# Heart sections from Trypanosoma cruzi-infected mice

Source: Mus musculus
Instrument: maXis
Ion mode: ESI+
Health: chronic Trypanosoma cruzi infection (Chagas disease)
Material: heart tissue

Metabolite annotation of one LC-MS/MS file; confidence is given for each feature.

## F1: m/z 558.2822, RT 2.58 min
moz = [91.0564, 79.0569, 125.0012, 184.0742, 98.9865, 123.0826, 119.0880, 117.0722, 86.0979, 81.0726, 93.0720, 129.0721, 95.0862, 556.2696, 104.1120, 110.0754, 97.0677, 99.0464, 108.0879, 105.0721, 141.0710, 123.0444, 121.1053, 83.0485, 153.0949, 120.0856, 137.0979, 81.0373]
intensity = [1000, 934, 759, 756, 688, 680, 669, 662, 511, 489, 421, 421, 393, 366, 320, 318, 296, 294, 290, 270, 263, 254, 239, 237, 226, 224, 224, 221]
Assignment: Formula only (level 4): C28H34F3N7O2, [M+H]+.
Annotated peaks: 79.0569 = C3H8FO+; 83.0485 = C5H7O+; 86.0979 = C5H12N+; 91.0564 = C4H8FO+; 93.0720 = C4H10FO+; 95.0862 = C7H11+; 98.9865 = C4FO2+; 105.0721 = C5H10FO+; 117.0722 = C6H10FO+; 119.0880 = C6H12FO+; 123.0444 = C7H7O2+; 123.0826 = C5H12FO2+; 129.0721 = C7H10FO+; 137.0979 = C6H14FO2+; 153.0949 = C4H11F2N4+

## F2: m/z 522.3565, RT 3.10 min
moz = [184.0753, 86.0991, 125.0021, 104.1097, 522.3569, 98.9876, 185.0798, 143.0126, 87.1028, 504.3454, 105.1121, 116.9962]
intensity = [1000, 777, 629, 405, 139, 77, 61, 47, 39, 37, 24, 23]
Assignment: Composition C26H53NO7P+; not identified further. Likely class: Glycerophospholipids.

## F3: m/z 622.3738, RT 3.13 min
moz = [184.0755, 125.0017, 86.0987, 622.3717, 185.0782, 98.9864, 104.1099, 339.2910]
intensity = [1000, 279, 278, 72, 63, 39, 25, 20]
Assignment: Composition C30H57NO10P+; not identified further.

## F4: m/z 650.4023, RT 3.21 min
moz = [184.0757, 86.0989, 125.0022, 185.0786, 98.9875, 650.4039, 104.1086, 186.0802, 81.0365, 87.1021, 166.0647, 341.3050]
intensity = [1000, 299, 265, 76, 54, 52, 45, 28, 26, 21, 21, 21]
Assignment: Lipid PC 24:2;O2 (C32H61NO10P, [M]+); chains and positions are not fixed.
Annotated peaks: 104.1086 = C5H14NO+; 650.4039 = precursor

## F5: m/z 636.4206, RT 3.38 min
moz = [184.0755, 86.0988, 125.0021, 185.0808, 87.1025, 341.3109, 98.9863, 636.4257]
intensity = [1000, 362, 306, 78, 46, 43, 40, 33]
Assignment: Composition C32H63NO9P+; not identified further. Likely class: Glycerophospholipids.

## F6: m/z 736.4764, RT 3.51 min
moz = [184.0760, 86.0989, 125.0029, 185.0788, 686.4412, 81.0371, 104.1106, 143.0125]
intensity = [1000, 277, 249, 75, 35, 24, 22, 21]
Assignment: Unknown.

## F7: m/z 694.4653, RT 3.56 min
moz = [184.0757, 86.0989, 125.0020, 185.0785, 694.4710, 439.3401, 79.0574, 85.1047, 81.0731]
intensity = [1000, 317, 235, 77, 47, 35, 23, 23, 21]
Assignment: Lipid PC 27:1;O2 (C35H69NO10P, [M]+); chains and positions are not fixed.

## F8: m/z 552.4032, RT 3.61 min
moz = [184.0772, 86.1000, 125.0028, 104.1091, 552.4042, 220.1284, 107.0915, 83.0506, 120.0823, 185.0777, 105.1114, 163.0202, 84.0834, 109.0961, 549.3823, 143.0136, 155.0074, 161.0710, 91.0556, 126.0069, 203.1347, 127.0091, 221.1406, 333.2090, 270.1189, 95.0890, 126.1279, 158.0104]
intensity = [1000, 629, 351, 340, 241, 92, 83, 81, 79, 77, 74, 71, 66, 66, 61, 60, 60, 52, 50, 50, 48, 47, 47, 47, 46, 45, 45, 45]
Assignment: Ion C28H59NO7P+, likely [M+H]+ of C28H58NO7P; structure open. Likely class: Glycerophospholipids.
Annotated peaks: 83.0506 = C5H7O+; 91.0556 = C7H7+; 120.0823 = C8H10N+; 126.1279 = C8H16N+; 552.4042 = precursor

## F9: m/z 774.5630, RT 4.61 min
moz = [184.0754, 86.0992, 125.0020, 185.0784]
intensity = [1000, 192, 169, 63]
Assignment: Composition C42H81NO9P+; not identified further. Likely class: Glycerophospholipids.

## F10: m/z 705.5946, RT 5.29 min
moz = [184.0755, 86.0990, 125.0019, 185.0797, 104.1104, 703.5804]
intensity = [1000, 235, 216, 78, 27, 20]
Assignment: sphingomyelin; SM 34:0;O2; C39H81N2O6P; [M+H]+. Only the total of carbons and double bonds is known.

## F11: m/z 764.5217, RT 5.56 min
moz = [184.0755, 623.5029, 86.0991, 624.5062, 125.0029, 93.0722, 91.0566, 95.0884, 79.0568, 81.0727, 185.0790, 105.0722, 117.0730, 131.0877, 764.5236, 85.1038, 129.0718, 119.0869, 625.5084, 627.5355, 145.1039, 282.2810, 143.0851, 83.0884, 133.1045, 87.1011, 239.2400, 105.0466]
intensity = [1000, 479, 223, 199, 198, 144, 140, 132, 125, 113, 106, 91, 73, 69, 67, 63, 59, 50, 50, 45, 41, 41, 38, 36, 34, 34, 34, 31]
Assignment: Composition C43H75NO8P+; not identified further. Likely class: Glycerophospholipids.
Annotated peaks: 119.0869 = C9H11+; 282.2810 = C18H36NO+; 623.5029 = C41H67O4+; 627.5355 = C41H71O4+; 764.5236 = precursor

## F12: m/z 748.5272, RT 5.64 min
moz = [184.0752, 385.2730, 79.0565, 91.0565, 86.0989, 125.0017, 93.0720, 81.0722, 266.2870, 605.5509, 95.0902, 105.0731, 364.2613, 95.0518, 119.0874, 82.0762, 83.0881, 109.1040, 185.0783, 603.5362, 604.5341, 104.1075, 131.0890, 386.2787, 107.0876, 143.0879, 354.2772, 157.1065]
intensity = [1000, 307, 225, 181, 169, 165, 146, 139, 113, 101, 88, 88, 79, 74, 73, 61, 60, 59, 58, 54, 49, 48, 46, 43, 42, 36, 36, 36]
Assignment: Best ion formula, uncertain: C43H75NO7P+. Likely class: Glycerophospholipids.
Annotated peaks: 104.1075 = C5H14NO+; 266.2870 = C18H36N+; 603.5362 = C39H71O4+; 604.5341 = C38H70NO4+; 605.5509 = C39H73O4+

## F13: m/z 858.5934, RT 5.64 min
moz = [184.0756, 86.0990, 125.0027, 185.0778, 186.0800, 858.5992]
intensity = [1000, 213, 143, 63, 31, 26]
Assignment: Ion C50H85NO8P+, likely [M+H]+ of C50H84NO8P; structure open. Likely class: Glycerophospholipids.

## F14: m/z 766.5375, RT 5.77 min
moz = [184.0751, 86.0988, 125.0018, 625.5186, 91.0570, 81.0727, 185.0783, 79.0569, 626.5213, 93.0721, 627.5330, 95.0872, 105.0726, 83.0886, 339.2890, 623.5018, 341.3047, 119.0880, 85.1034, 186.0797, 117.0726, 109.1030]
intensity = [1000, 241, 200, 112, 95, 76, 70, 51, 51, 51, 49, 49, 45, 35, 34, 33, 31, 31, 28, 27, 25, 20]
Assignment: Composition C43H77NO8P+; not identified further. Likely class: Glycerophospholipids.
Annotated peaks: 95.0872 = C7H11+; 625.5186 = C41H69O4+

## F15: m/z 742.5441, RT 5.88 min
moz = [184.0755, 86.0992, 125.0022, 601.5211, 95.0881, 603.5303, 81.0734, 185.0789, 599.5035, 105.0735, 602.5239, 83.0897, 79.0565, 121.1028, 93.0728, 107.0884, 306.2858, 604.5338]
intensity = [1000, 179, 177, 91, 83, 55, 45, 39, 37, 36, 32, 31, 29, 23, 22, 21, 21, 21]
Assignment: Composition C41H77NO8P+; not identified further. Likely class: Glycerophospholipids.
Annotated peaks: 601.5211 = C39H69O4+

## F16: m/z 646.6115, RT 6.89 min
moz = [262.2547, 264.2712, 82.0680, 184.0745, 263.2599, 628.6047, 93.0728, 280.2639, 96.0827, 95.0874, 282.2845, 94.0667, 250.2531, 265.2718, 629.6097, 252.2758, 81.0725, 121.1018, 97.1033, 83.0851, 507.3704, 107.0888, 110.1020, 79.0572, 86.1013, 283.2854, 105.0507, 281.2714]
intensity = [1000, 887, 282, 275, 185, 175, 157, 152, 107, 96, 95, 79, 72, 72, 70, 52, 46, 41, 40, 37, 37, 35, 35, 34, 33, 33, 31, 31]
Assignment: Ion C42H80NO3+, likely [M+H]+ of C42H79NO3; structure open.
Annotated peaks: 94.0667 = C6H8N+; 121.1018 = C9H13+; 250.2531 = C17H32N+; 262.2547 = C18H32N+; 264.2712 = C18H34N+; 280.2639 = C18H34NO+; 628.6047 = C42H78NO2+

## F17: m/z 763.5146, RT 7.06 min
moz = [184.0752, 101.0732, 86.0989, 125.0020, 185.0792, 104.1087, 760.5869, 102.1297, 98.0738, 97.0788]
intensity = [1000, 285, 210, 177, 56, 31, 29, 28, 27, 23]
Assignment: Unassigned.

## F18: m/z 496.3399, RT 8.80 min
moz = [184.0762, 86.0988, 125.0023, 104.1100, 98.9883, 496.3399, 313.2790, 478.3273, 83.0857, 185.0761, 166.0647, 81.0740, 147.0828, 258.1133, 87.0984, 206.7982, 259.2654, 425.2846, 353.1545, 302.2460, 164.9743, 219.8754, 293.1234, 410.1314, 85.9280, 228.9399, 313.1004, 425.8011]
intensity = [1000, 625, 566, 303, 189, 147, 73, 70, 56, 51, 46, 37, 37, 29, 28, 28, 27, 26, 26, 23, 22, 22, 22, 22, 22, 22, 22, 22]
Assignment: Composition C24H51NO7P+; not identified further.
Annotated peaks: 83.0857 = C6H11+; 166.0647 = C12H8N+; 478.3273 = C24H49NO6P+; 496.3399 = precursor
